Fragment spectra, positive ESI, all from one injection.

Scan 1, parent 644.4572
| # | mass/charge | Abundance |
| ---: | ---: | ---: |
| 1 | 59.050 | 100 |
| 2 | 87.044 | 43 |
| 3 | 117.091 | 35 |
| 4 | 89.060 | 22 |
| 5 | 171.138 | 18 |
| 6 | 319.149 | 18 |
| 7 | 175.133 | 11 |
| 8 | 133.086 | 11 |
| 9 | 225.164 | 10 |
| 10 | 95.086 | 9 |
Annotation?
Ion C31H66NO12+, likely [M+NH4]+ of C31H62O12; structure open. Confidence 0.91. It comes off at 5.9 min.
Peak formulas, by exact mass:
59.050 = C3H7O+
87.044 = C4H7O2+
89.060 = C4H9O2+
95.086 = C7H11+
117.091 = C6H13O2+
171.138 = C10H19O2+
175.133 = C9H19O3+
225.164 = C17H21+

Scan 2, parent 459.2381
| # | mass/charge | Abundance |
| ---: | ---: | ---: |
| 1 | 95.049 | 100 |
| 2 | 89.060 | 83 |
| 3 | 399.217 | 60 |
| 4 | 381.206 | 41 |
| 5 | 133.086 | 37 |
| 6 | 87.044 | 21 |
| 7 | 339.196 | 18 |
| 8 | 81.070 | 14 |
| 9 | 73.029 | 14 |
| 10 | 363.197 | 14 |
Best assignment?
Composition C26H35O7+; not identified further. Confidence 1.00. It comes off at 4.3 min.
Peak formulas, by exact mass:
73.029 = C3H5O2+
81.070 = C6H9+
87.044 = C4H7O2+
95.049 = C6H7O+
339.196 = C22H27O3+ loss of C4H8O4
363.197 = C24H27O3+ loss of C2H8O4
381.206 = C24H29O4+ loss of C2H6O3
399.217 = C24H31O5+ loss of C2H4O2

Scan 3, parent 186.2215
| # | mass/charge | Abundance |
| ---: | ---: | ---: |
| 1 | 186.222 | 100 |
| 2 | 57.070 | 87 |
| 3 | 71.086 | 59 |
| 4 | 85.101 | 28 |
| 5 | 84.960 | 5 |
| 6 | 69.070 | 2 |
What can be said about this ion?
Composition C12H28N+; not identified further. Confidence 1.00. It comes off at 5.5 min.
Peak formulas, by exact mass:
57.070 = C4H9+ loss of C8H19N
71.086 = C5H11+ loss of C7H17N
85.101 = C6H13+ loss of C6H15N
186.222 = C12H28N+ precursor

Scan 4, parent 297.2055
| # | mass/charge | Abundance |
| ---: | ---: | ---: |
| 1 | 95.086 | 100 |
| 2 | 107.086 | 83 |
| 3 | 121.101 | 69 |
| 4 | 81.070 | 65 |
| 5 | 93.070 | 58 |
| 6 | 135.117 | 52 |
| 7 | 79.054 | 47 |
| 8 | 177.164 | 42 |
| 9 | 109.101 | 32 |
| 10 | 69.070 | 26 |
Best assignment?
Best formula C17H28O4 as [M+H]+; not identified further. It comes off at 6.1 min.
Peak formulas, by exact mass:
69.070 = C5H9+
79.054 = C6H7+
81.070 = C6H9+
93.070 = C7H9+
95.086 = C7H11+
107.086 = C8H11+ loss of C9H18O4
109.101 = C8H13+ loss of C9H16O4
121.101 = C9H13+ loss of C8H16O4
135.117 = C10H15+ loss of C7H14O4
177.164 = C13H21+ loss of C4H8O4

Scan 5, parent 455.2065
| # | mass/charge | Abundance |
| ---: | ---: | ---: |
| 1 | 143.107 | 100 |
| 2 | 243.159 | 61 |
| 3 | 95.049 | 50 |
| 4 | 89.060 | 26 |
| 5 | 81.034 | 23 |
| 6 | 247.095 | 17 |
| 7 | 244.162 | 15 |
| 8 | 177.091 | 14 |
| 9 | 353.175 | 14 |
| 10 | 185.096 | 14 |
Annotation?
Tentative composition C26H31O7+. Confidence 0.75. It comes off at 4.5 min.
Peak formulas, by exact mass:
81.034 = C5H5O+
95.049 = C6H7O+
143.107 = C8H15O2+
177.091 = C11H13O2+
185.096 = C13H13O+
243.159 = C13H23O4+
247.095 = C14H15O4+
353.175 = C22H25O4+ loss of C4H6O3

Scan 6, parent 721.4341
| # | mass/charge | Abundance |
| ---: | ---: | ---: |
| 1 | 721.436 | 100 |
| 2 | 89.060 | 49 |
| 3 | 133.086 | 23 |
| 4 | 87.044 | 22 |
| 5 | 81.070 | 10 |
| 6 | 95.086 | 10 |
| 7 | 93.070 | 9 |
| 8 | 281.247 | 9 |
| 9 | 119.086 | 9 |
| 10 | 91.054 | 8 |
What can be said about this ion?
Ion C34H66NaO14+, likely [M+Na]+ of C34H66O14; structure open. Another ion of the same compound would help confirm this. Confidence 0.91. It comes off at 5.2 min.
Peak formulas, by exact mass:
81.070 = C6H9+
87.044 = C4H7O2+
89.060 = C4H9O2+
91.054 = C7H7+
93.070 = C7H9+
95.086 = C7H11+
119.086 = C9H11+
281.247 = C18H33O2+
721.436 = C34H66NaO14+ precursor

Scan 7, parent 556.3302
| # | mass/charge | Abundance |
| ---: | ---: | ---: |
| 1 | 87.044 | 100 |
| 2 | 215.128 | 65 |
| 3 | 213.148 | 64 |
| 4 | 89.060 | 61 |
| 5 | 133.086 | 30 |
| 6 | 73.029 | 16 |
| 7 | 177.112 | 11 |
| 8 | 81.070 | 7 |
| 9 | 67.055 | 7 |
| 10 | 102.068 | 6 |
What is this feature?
Ion C25H50NO12+, likely [M+NH4]+ of C25H46O12; structure open. Confidence 0.92. It comes off at 4.5 min.
Peak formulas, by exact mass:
67.055 = C5H7+
73.029 = C3H5O2+
81.070 = C6H9+
87.044 = C4H7O2+
89.060 = C4H9O2+
177.112 = C8H17O4+
213.148 = C12H21O3+
215.128 = C11H19O4+

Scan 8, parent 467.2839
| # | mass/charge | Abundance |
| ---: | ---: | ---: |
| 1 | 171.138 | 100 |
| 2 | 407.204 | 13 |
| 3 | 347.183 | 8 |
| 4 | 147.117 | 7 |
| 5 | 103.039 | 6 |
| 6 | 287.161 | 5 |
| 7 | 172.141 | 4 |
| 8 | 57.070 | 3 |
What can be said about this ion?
Ion C22H43O10+, likely [M+H]+ of C22H42O10; structure open. Confidence 0.95. It comes off at 5.3 min.
Peak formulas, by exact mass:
103.039 = C4H7O3+
147.117 = C11H15+
171.138 = C10H19O2+
Structure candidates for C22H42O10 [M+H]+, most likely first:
CCCCCCCC(=O)OCCOCCOCCOCCOCCOCCOCC(=O)O (20%)
CCCCCCCC(=O)OCCOCC(OCCO)C1OCC(OCCO)C1OCCO (in silico) (3%)
something else (77%)

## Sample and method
Source: Homo sapiens
Acquired on: Q Exactive
Study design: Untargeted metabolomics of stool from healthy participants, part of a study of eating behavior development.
Method: C18 RP-UHPLC, Q Exactive, positive mode
Extract: ethanol-water (9:1)
Clinical group: healthy
Material: stool
Dataset: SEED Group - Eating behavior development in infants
Tags: Metabolomics
